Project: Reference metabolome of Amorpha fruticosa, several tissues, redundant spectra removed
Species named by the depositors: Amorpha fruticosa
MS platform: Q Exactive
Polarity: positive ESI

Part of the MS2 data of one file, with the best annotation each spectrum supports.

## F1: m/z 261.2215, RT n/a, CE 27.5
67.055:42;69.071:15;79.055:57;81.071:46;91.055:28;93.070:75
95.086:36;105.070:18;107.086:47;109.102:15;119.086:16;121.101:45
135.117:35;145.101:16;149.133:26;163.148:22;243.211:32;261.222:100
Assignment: Ion formula C18H29O+; adduct and structure open.
Assigned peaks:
261.222: precursor
243.211: C18H27+
163.148: C12H19+
149.133: C11H17+
145.101: C11H13+
135.117: C10H15+
121.101: C9H13+
119.086: C9H11+
109.102: C8H13+
107.086: C8H11+
105.070: C8H9+
95.086: C7H11+
93.070: C7H9+
91.055: C7H7+
81.071: C6H9+
79.055: C6H7+
69.071: C5H9+
67.055: C5H7+

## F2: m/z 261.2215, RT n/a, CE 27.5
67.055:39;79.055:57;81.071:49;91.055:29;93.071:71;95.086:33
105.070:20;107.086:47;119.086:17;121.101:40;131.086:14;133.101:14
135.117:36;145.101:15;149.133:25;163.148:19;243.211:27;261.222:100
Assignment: Ion formula C18H29O+; adduct and structure open.
Assigned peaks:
261.222: precursor
243.211: C18H27+
163.148: C12H19+
149.133: C11H17+
145.101: C11H13+
135.117: C10H15+
133.101: C10H13+
131.086: C10H11+
121.101: C9H13+
119.086: C9H11+
107.086: C8H11+
105.070: C8H9+
95.086: C7H11+
93.071: C7H9+
91.055: C7H7+
81.071: C6H9+
79.055: C6H7+
67.055: C5H7+

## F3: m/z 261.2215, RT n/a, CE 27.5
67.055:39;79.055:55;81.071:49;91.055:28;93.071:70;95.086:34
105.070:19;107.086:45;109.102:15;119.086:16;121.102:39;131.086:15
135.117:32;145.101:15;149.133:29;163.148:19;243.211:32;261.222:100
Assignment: Ion formula C18H29O+; adduct and structure open.
Assigned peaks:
261.222: precursor
243.211: C18H27+
163.148: C12H19+
149.133: C11H17+
145.101: C11H13+
135.117: C10H15+
131.086: C10H11+
121.102: C9H13+
119.086: C9H11+
109.102: C8H13+
107.086: C8H11+
105.070: C8H9+
95.086: C7H11+
93.071: C7H9+
91.055: C7H7+
81.071: C6H9+
79.055: C6H7+
67.055: C5H7+

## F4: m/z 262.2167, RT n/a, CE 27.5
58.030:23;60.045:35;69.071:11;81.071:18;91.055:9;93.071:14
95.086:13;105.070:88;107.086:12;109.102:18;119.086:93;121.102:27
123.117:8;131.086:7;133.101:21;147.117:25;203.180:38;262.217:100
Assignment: Ion formula C17H28NO+; adduct and structure open.
Assigned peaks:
262.217: precursor
203.180: C15H23+
147.117: C11H15+
133.101: C10H13+
131.086: C10H11+
123.117: C9H15+
121.102: C9H13+
119.086: C9H11+
109.102: C8H13+
107.086: C8H11+
105.070: C8H9+
95.086: C7H11+
93.071: C7H9+
91.055: C7H7+
81.071: C6H9+
69.071: C5H9+
60.045: C2H6NO+
58.030: C2H4NO+

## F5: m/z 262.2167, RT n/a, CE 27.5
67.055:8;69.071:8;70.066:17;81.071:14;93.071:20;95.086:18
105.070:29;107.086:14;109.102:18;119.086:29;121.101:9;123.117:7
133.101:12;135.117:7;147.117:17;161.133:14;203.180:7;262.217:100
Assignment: Ion formula C17H28NO+; adduct and structure open.
Assigned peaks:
262.217: precursor
203.180: C15H23+
161.133: C12H17+
147.117: C11H15+
135.117: C10H15+
133.101: C10H13+
123.117: C9H15+
121.101: C9H13+
119.086: C9H11+
109.102: C8H13+
107.086: C8H11+
105.070: C8H9+
95.086: C7H11+
93.071: C7H9+
81.071: C6H9+
70.066: C4H8N+
69.071: C5H9+
67.055: C5H7+

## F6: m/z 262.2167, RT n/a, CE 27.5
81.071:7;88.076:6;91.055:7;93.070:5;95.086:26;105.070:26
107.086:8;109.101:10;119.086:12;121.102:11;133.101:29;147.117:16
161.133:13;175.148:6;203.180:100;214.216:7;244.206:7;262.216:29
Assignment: Ion formula C17H28NO+; adduct and structure open.
Assigned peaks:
262.216: precursor
244.206: C17H26N+
203.180: C15H23+
175.148: C13H19+
161.133: C12H17+
147.117: C11H15+
133.101: C10H13+
121.102: C9H13+
119.086: C9H11+
109.101: C8H13+
107.086: C8H11+
105.070: C8H9+
95.086: C7H11+
93.070: C7H9+
91.055: C7H7+
88.076: C4H10NO+
81.071: C6H9+

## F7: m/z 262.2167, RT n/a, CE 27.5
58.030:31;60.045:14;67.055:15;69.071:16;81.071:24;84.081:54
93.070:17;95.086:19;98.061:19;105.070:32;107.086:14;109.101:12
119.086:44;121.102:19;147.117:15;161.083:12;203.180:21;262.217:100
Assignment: Ion formula C17H28NO+; adduct and structure open.
Assigned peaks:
262.217: precursor
203.180: C15H23+
147.117: C11H15+
121.102: C9H13+
119.086: C9H11+
109.101: C8H13+
107.086: C8H11+
105.070: C8H9+
98.061: C5H8NO+
95.086: C7H11+
93.070: C7H9+
84.081: C5H10N+
81.071: C6H9+
69.071: C5H9+
67.055: C5H7+
60.045: C2H6NO+
58.030: C2H4NO+

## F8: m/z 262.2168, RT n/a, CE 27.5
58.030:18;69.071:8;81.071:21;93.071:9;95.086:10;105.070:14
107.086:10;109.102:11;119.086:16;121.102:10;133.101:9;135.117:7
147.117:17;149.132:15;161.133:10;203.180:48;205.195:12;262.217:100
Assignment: Ion formula C17H28NO+; adduct and structure open.
Assigned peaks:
262.217: precursor
205.195: C15H25+
203.180: C15H23+
161.133: C12H17+
149.132: C11H17+
147.117: C11H15+
135.117: C10H15+
133.101: C10H13+
121.102: C9H13+
119.086: C9H11+
109.102: C8H13+
107.086: C8H11+
105.070: C8H9+
95.086: C7H11+
93.071: C7H9+
81.071: C6H9+
69.071: C5H9+
58.030: C2H4NO+

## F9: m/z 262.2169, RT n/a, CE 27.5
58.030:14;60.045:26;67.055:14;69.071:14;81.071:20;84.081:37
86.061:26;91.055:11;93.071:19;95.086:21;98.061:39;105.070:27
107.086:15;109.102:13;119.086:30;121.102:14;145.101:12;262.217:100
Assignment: Ion formula C17H28NO+; adduct and structure open.
Assigned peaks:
262.217: precursor
145.101: C11H13+
121.102: C9H13+
119.086: C9H11+
109.102: C8H13+
107.086: C8H11+
105.070: C8H9+
98.061: C5H8NO+
95.086: C7H11+
93.071: C7H9+
91.055: C7H7+
86.061: C4H8NO+
84.081: C5H10N+
81.071: C6H9+
69.071: C5H9+
67.055: C5H7+
60.045: C2H6NO+
58.030: C2H4NO+

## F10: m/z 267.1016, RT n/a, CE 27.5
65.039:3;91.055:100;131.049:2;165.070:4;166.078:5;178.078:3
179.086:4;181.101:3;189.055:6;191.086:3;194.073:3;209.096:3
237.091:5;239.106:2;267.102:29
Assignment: Ion formula C17H15O3+; adduct and structure open.
Assigned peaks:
267.102: precursor
237.091: C16H13O2+
189.055: C11H9O3+
165.070: C13H9+
91.055: C7H7+

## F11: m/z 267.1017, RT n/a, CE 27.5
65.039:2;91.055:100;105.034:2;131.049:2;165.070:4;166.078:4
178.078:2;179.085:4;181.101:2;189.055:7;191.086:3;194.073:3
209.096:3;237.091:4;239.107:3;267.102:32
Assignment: Ion formula C17H15O3+; adduct and structure open.
Assigned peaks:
267.102: precursor
237.091: C16H13O2+
189.055: C11H9O3+
165.070: C13H9+
91.055: C7H7+

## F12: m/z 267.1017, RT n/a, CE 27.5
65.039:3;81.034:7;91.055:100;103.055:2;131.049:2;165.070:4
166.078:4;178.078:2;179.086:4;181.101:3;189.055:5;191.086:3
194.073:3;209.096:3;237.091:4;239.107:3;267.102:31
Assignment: Ion formula C17H15O3+; adduct and structure open.
Assigned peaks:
267.102: precursor
189.055: C11H9O3+
91.055: C7H7+
81.034: C5H5O+

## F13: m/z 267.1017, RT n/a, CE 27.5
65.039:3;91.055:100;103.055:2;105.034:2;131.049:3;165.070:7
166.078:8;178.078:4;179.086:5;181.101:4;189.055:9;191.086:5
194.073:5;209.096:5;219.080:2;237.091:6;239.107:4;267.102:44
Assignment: Ion formula C17H15O3+; adduct and structure open.
Assigned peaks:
267.102: precursor
237.091: C16H13O2+
209.096: C15H13O+
191.086: C15H11+
189.055: C11H9O3+
179.086: C14H11+
165.070: C13H9+
91.055: C7H7+

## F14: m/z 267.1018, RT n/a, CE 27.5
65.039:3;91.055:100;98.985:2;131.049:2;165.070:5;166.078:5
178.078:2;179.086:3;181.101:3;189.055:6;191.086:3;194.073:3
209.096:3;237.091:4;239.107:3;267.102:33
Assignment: Ion formula C17H15O3+; adduct and structure open.
Assigned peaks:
267.102: precursor
237.091: C16H13O2+
189.055: C11H9O3+
165.070: C13H9+
91.055: C7H7+

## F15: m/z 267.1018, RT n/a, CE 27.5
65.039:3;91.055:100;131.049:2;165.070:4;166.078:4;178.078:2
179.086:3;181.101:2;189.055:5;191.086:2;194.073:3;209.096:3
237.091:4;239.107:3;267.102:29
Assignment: Ion formula C17H15O3+; adduct and structure open.
Assigned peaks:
267.102: precursor
189.055: C11H9O3+
91.055: C7H7+

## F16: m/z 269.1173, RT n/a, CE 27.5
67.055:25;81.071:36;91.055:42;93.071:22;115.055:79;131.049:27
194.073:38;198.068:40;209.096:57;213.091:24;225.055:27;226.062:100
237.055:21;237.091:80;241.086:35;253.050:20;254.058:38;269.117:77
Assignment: Ion formula C17H17O3+; adduct and structure open.
Assigned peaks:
269.117: precursor
241.086: C15H13O3+
237.091: C16H13O2+
226.062: C14H10O3+•
225.055: C14H9O3+
213.091: C14H13O2+
209.096: C15H13O+
198.068: C13H10O2+•
194.073: C14H10O+•
131.049: C9H7O+
115.055: C9H7+
93.071: C7H9+
91.055: C7H7+
81.071: C6H9+
67.055: C5H7+

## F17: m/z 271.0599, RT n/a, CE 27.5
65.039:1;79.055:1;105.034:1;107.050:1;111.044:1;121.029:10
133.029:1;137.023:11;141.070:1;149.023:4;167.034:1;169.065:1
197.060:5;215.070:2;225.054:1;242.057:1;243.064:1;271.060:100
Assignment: Ion formula C15H11O5+; adduct and structure open.
Assigned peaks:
271.060: precursor
242.057: C14H10O4+•
225.054: C14H9O3+
215.070: C13H11O3+
197.060: C13H9O2+
169.065: C12H9O+
167.034: C8H7O4+
149.023: C8H5O3+
141.070: C11H9+
137.023: C7H5O3+
133.029: C8H5O2+
121.029: C7H5O2+
107.050: C7H7O+
105.034: C7H5O+
65.039: C5H5+

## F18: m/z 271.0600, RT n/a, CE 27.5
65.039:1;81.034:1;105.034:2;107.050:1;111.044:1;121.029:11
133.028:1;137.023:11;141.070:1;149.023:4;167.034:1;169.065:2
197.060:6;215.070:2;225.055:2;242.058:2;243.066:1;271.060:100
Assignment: Ion formula C15H11O5+; adduct and structure open.
Assigned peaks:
271.060: precursor
243.066: C14H11O4+
242.058: C14H10O4+•
225.055: C14H9O3+
215.070: C13H11O3+
197.060: C13H9O2+
169.065: C12H9O+
167.034: C8H7O4+
149.023: C8H5O3+
141.070: C11H9+
137.023: C7H5O3+
133.028: C8H5O2+
121.029: C7H5O2+
107.050: C7H7O+
105.034: C7H5O+
81.034: C5H5O+
65.039: C5H5+

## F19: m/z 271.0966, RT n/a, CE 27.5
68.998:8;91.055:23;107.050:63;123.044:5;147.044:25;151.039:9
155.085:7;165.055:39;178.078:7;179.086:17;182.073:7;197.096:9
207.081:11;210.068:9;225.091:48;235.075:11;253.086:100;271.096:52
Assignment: Ion formula C16H15O4+; adduct and structure open.
Assigned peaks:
271.096: precursor
253.086: C16H13O3+
235.075: C16H11O2+
225.091: C15H13O2+
207.081: C15H11O+
197.096: C14H13O+
179.086: C14H11+
165.055: C9H9O3+
155.085: C12H11+
151.039: C8H7O3+
147.044: C9H7O2+
123.044: C7H7O2+
107.050: C7H7O+
91.055: C7H7+
68.998: C3HO2+

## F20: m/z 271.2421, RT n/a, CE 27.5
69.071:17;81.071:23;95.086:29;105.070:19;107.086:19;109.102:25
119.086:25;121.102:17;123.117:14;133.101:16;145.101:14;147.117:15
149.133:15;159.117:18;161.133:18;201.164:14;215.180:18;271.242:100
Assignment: Ion formula C20H31+; adduct and structure open.
Assigned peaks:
271.242: precursor
215.180: C16H23+
201.164: C15H21+
161.133: C12H17+
159.117: C12H15+
149.133: C11H17+
147.117: C11H15+
145.101: C11H13+
133.101: C10H13+
123.117: C9H15+
121.102: C9H13+
119.086: C9H11+
109.102: C8H13+
107.086: C8H11+
105.070: C8H9+
95.086: C7H11+
81.071: C6H9+
69.071: C5H9+
